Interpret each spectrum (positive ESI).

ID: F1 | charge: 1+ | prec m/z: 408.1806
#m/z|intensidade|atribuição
55.0552|15|C4H7+
58.9960|12|C2H3S+
76.0217|9|C2H6NS+
83.0869|50|C6H11+
84.0455|32|C4H6NO+
86.0970|15|C5H12N+
86.9901|19|C3H3OS+
116.0178|86|C4H6NOS+
120.0815|41|C8H10N+
142.0328|11|C6H8NOS+
144.0129|44|C5H6NO2S+
159.0844|45|C8H15OS+
162.0230|100|C5H8NO3S+
163.0266|12|
END
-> Likely formula C16H29N3O7S ([M+H]+, ion C16H30N3O7S+). Likely class: Carboxylic acids and derivatives. Confidence 0.96.

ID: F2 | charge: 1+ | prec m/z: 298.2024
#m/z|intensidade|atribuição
67.0548|7|C5H7+
77.0391|15|
79.0549|11|C6H7+
81.0704|8|C6H9+
82.0661|28|
91.0549|33|C7H7+
93.0707|57|C7H9+
95.0861|28|C7H11+
100.0763|80|C5H10NO+
105.0707|8|
107.0864|58|C8H11+
146.0819|100|C6H12NO3+
147.0849|8|
298.2021|13|C16H28NO4+ (precursor)
END
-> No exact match. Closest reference: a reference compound, CCCCCCCCCC(=O)N=C(C(=O)O)C(C)C ([M+H]+ 270.2064), shifted by +27.9949 (+CO). So [M+H]+ of C16H27NO4. The scaffold is a hypothesis. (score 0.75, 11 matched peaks).

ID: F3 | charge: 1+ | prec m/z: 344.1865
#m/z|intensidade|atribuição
58.0659|40|C3H8N+
91.0551|9|C7H7+
115.0551|22|C9H7+
122.0378|14|C7H6O2+•
137.0608|99|C8H9O2+
138.0639|9|
143.0503|46|C10H7O+
151.0760|18|C9H11O2+
175.0759|38|C11H11O2+
192.1033|16|C11H14NO2+
193.1094|9|
207.0807|9|
299.1275|16|C18H19O4+
344.1864|100|C20H26NO4+ (precursor)
END
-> Ion formula C20H26NO4+; adduct and structure open. Likely class: Isoquinolines and derivatives. Confidence 1.00.

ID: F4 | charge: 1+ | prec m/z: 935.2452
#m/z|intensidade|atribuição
96.9613|6|
130.9673|8|
163.0397|24|C9H7O3+
224.1282|8|
279.0939|15|
287.0559|63|C15H11O6+
288.0592|11|
408.1805|6|
449.1081|100|C21H21O11+
450.1110|24|
465.1028|6|
495.0880|7|
611.1595|19|
935.2451|70|C42H47O24+ (precursor)
END
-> Ion formula C42H47O24+; adduct and structure open. Likely class: Flavonoids. Confidence 0.94.
Structure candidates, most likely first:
- 0.08 O=C(C=Cc1ccc(O)c(O)c1)OCC1OC(OC2C(Oc3c(-c4ccc(O)cc4)oc4cc(OC5OC(CO)C(O)C(O)C5O)cc(O)c4c3=O)OC(CO)C(O)C2O)C(O)C(O)C1O as [M+H]+
- 0.03 Cyanidin 3-(caffeoyl-sophoroside) 5-glucoside, O=C(C=Cc1ccc(O)c(O)c1)OCC1OC(OC2C(Oc3cc4c(OC5OC(CO)C(O)C(O)C5O)cc(O)cc4[o+]c3-c3ccc(O)c(O)c3)OC(CO)C(O)C2O)C(O)C(O)C1O as [M]+
- 0.89 not listed

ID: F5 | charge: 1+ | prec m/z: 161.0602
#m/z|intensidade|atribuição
77.0400|35|C6H5+
79.0559|21|C6H7+
89.0396|60|C7H5+
90.0448|25|
103.0548|83|C8H7+
105.0703|100|C8H9+
115.0549|50|C9H7+
117.0337|22|C8H5O+
118.0433|13|
131.0500|20|C9H7O+
133.0642|21|
135.0447|25|C8H7O2+
145.0281|12|C9H5O2+
161.0607|26|C10H9O2+ (precursor)
END
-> Ion formula C10H9O2+; adduct and structure open. Confidence 1.00.

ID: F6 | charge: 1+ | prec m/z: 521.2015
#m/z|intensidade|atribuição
103.0547|40|C8H7+
104.0580|5|
105.0702|4|C8H9+
115.0552|2|
131.0501|100|C9H7O+
132.0535|10|
133.0648|5|C9H9O+
137.0600|6|C8H9O2+
161.0595|8|C10H9O2+
163.0757|17|C10H11O2+
END
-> Ion formula C26H33O11+; adduct and structure open. Confidence 1.00.

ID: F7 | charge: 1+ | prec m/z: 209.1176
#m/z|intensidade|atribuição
77.0396|37|C6H5+
79.0552|63|C6H7+
91.0549|78|C7H7+
93.0716|58|
105.0701|35|C8H9+
107.0495|53|C7H7O+
107.0856|48|C8H11+
121.0654|27|C8H9O+
121.1031|35|
131.0860|78|C10H11+
145.1019|46|C11H13+
149.0966|100|C10H13O+
191.1070|32|C12H15O2+
209.1167|36|C12H17O3+ (precursor)
END
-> Ion formula C12H17O3+; adduct and structure open. Confidence 1.00.

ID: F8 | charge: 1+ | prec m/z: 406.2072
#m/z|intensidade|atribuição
85.0294|28|C4H5O2+
85.0656|70|C5H9O+
91.0551|33|C7H7+
93.0708|30|C7H9+
107.0865|43|C8H11+
121.1019|34|C9H13+
131.0861|100|C10H11+
145.1021|46|C11H13+
149.0967|100|C10H13O+
163.1128|43|C11H15O+
167.1071|42|C10H15O2+
191.1074|87|C12H15O2+
209.1181|80|C12H17O3+
227.1285|78|C12H19O4+
END
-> C18H28O9, seen as [M+NH4]+. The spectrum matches 12:4+3O fatty acyl hexoside, O=C(O)CC1CCC(=O)C1CC=CCCOC1OC(CO)C(O)C(O)C1O (MSI level 2). A positional isomer or stereoisomer could give the same spectrum.

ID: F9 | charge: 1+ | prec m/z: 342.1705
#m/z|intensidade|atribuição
109.0345|6|
118.0419|11|C8H6O+•
119.0475|9|
121.0572|12|
123.0468|7|
134.0087|7|
135.0690|7|
149.0499|11|
163.0646|58|C9H9NO2+•
164.0685|10|
178.0868|100|C10H12NO2+
179.0856|20|C14H11+
180.0858|7|
271.1004|8|
END
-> Ion formula C20H24NO4+; adduct and structure open. Likely class: Protoberberine alkaloids and derivatives. Confidence 1.00.

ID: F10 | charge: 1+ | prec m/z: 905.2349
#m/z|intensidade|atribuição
96.9617|8|
118.0871|7|
130.9676|9|
147.0453|8|C9H7O2+
163.0400|29|C9H7O3+
224.1288|8|
279.0945|13|
287.0560|32|C15H11O6+
342.1708|44|C17H26O7+•
343.1733|10|
449.1085|28|C21H21O11+
480.0814|7|
743.1987|10|C39H35O15+
905.2350|100|C41H45O23+ (precursor)
END
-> Ion formula C41H45O23+; adduct and structure open. Likely class: Flavonoids. Confidence 0.95.
Structure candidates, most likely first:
- 0.13 O=C(C=Cc1ccc(O)c(O)c1)OCC1OC(OC2C(Oc3c(-c4ccc(O)cc4)oc4cc(OC5OC(CO)C(O)C(O)C5O)cc(O)c4c3=O)OCC(O)C2O)C(O)C(O)C1O as [M+H]+
- 0.04 O=C(C=Cc1ccc(O)c(O)c1)OC1C(OC2C(Oc3c(-c4ccc(O)cc4)oc4cc(OC5OC(CO)C(O)C(O)C5O)cc(O)c4c3=O)OCC(O)C2O)OC(CO)C(O)C1O as [M+H]+
- 0.03 O=C(C=Cc1ccc(O)c(O)c1)OCC1OC(Oc2cc3c(OC4OC(CO)C(O)C(O)C4O)cc(O)cc3[o+]c2-c2ccc(O)c(O)c2)C(OC2OCC(O)C(O)C2O)C(O)C1O as [M]+ (in silico)
- 0.80 not listed

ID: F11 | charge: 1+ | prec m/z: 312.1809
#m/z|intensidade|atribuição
77.0390|16|C6H5+
79.0557|6|C6H7+
81.0703|8|C6H9+
82.0660|28|C5H8N+
91.0549|20|C7H7+
93.0705|71|C7H9+
100.0765|80|C5H10NO+
105.0704|8|C8H9+
111.0812|11|C7H11O+
121.1015|34|C9H13+
128.0707|6|C6H10NO2+
146.0817|100|C6H12NO3+
147.0847|6|
312.1819|9|C16H26NO5+ (precursor)
END
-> Likely formula C16H25NO5 ([M+H]+, ion C16H26NO5+). Confidence 0.73.

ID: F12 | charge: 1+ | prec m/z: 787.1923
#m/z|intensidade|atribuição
85.0288|2|
303.0509|100|C15H11O7+
303.1336|4|
304.0540|18|
305.0560|3|
449.1092|3|
END
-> Likely formula C33H38O22 ([M+H]+, ion C33H39O22+). Confidence 0.94.

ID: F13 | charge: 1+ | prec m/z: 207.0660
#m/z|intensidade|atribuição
79.0555|31|C6H7+
91.0552|85|C7H7+
107.0496|22|C7H7O+
118.0422|30|C8H6O+•
119.0494|100|C8H7O+
121.0657|41|C8H9O+
132.0208|22|
135.0482|23|
147.0457|61|C9H7O2+
149.0257|27|
161.0606|33|C10H9O2+
175.0389|35|C10H7O3+
192.0416|27|C10H8O4+•
207.0634|24|
END
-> Ion formula C11H11O4+; adduct and structure open. Confidence 1.00.

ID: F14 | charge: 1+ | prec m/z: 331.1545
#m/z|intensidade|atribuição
91.0549|42|C7H7+
119.0500|23|C8H7O+
122.0379|24|C7H6O2+•
137.0603|100|C8H9O2+
151.0759|47|C9H11O2+
153.0701|34|C12H9+
161.0590|26|
165.0718|48|C13H9+
167.0827|25|
178.0798|37|C14H10+•
181.0659|26|C13H9O+
195.0822|41|C14H11O+
210.0670|36|
227.1087|37|C15H15O2+
END
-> Likely formula C19H22O5 ([M+H]+, ion C19H23O5+). Confidence 0.92.

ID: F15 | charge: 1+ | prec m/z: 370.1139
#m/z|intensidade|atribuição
77.0389|17|C6H5+
83.0501|18|C5H7O+
95.0504|16|C6H7O+
105.0340|29|C7H5O+
107.0502|38|C7H7O+
111.0449|28|C6H7O2+
123.0450|24|C7H7O2+
133.0290|76|C8H5O2+
134.0341|11|
151.0396|30|C8H7O3+
161.0242|35|C9H5O3+
163.0396|28|C9H7O3+
179.0351|100|C9H7O4+
180.0380|12|
END
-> Likely formula C16H16O9 ([M+NH4]+, ion C16H20NO9+). Confidence 0.95.
Structure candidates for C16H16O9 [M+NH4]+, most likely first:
- 0.18 Chlorogenoquinone (Not validated), O=C(C=CC1=CC(=O)C(=O)C=C1)OC1CC(O)(C(=O)O)CC(O)C1O
- 0.82 not listed

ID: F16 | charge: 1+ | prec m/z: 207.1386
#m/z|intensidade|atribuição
81.0701|36|C6H9+
91.0546|44|C7H7+
93.0708|30|C7H9+
95.0850|24|C7H11+
105.0704|44|C8H9+
107.0856|69|C8H11+
109.0646|51|C7H9O+
119.0856|27|C9H11+
121.0651|24|C8H9O+
123.0820|45|C8H11O+
147.1188|27|C11H15+
149.0963|46|C10H13O+
151.0756|100|C9H11O2+
207.1385|35|C13H19O2+ (precursor)
END
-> Ion formula C13H19O2+; adduct and structure open. Confidence 1.00.

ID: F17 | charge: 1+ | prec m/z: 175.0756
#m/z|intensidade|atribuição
89.0394|35|C7H5+
115.0548|100|C9H7+
116.0594|20|
117.0338|22|C8H5O+
117.0698|13|C9H9+
131.0499|19|C9H7O+
132.0572|21|C9H8O+•
143.0498|13|C10H7O+
144.0582|16|C10H8O+•
145.0285|16|C9H5O2+
149.0600|10|C9H9O2+
160.0524|86|C10H8O2+•
161.0573|11|
175.0758|51|C11H11O2+ (precursor)
END
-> Ion formula C11H11O2+; adduct and structure open. Confidence 1.00.

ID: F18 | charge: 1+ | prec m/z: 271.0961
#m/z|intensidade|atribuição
128.0616|12|
168.0609|35|
184.0529|88|C12H8O2+•
185.0619|15|C12H9O2+
196.0501|21|
197.0624|20|
211.0778|22|C14H11O2+
212.0475|48|C13H8O3+•
213.0519|18|
227.0724|100|C14H11O3+
228.0752|14|
239.0729|12|C15H11O3+
255.0680|39|C15H11O4+
256.0786|19|
END
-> Likely formula C16H14O4 ([M+H]+, ion C16H15O4+). Likely class: Benzopyrans. Confidence 0.98.

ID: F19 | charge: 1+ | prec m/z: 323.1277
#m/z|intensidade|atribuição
191.0861|55|C15H11+
202.0788|62|C16H10+•
203.0856|100|C16H11+
219.0818|39|C16H11O+
220.0885|49|C16H12O+•
231.0806|65|C17H11O+
248.0827|72|
259.0777|38|C18H11O2+
263.1070|39|C18H15O2+
276.0779|47|C18H12O3+•
277.0846|32|
291.1012|86|C19H15O3+
292.1075|39|
323.1280|40|C20H19O4+ (precursor)
END
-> Ion formula C20H19O4+; adduct and structure open. Confidence 1.00.
Structure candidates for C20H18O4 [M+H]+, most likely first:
- 0.06 4''-Deoxyterphenyllin, COc1cc(-c2ccccc2)c(OC)c(O)c1-c1ccc(O)cc1
- 0.04 3-(4-hydroxyphenyl)-2,5-dimethoxy-6-phenylphenol, COc1cc(-c2ccc(O)cc2)c(OC)c(O)c1-c1ccccc1
- 0.90 not listed

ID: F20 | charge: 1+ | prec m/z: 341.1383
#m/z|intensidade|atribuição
137.0605|100|C8H9O2+
184.0524|28|C12H8O2+•
187.0763|46|C12H11O2+
202.0776|32|C16H10+•
203.0862|41|C16H11+
211.0757|33|C14H11O2+
212.0475|37|C13H8O3+•
219.0808|33|C16H11O+
227.0715|60|C14H11O3+
231.0809|34|C17H11O+
248.0832|46|C17H12O2+•
255.0658|37|C15H11O4+
270.0884|39|C16H14O4+•
291.1026|46|C19H15O3+
END
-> Ion formula probably C20H21O5+. Another ion of the same compound would help confirm this. Confidence 0.83.
